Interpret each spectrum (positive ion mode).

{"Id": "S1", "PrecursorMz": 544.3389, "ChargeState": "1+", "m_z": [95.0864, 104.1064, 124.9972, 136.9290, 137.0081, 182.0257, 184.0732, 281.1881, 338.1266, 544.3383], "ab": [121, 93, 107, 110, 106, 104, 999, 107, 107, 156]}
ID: LPC 20:4, C28H50NO7P, [M+H]+; lysophosphatidylcholine by its class-specific fragments. tR 391 s.
Peak formulas, by exact mass: 95.0864 = C7H11+; 104.1064 = C5H14NO+

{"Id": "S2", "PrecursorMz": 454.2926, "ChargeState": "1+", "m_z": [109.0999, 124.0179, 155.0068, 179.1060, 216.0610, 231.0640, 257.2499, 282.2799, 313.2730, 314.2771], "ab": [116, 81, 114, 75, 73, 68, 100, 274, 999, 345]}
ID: Composition C21H45NO7P+; not identified further. Likely class: Glycerophospholipids. Confidence 0.98. tR 400 s.
Peak formulas, by exact mass: 179.1060 = C11H15O2+; 282.2799 = C18H36NO+ loss of C3H9O6P; 313.2730 = C19H37O3+ loss of C2H8NO4P

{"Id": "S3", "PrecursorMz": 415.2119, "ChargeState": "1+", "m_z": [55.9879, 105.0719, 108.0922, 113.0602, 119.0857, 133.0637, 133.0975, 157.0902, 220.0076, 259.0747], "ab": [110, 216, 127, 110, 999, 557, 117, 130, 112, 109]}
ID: Composition C24H31O6+; not identified further. Confidence 0.94. tR 402 s.
Peak formulas, by exact mass: 113.0602 = C6H9O2+; 119.0857 = C9H11+; 133.0637 = C9H9O+

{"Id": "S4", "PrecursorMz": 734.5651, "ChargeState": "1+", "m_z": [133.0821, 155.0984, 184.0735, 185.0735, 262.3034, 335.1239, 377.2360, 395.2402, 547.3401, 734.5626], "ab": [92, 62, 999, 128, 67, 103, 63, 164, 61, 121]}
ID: PC 32:0, C40H80NO8P, [M+H]+; phosphatidylcholine by its class-specific fragments. tR 442 s.
Peak formulas, by exact mass: 335.1239 = C14H24O7P+; 734.5626 = C40H81NO8P+ (precursor)

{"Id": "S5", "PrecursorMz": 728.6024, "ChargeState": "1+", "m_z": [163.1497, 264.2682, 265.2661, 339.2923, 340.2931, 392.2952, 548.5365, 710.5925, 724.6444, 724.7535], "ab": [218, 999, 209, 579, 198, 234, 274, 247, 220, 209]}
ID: Fragments are those of a hexosylceramide. Mass fits HexCer 18:1;O2/18:0, C42H81NO8, as [M+H]+. tR 747 s.
Peak formulas, by exact mass: 264.2682 = C18H34N+; 339.2923 = C24H37N+•; 392.2952 = C27H38NO+; 548.5365 = C36H70NO2+ loss of C6H12O6; 710.5925 = C42H80NO7+ loss of H2O

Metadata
Source given for the study: Pseudomonas aeruginosa group
MS platform: maXis
Health: cystic fibrosis
Setting: pH 6.5
Material: sputum culture in artificial CF medium
Study: WinCF pH Experiments
Accession: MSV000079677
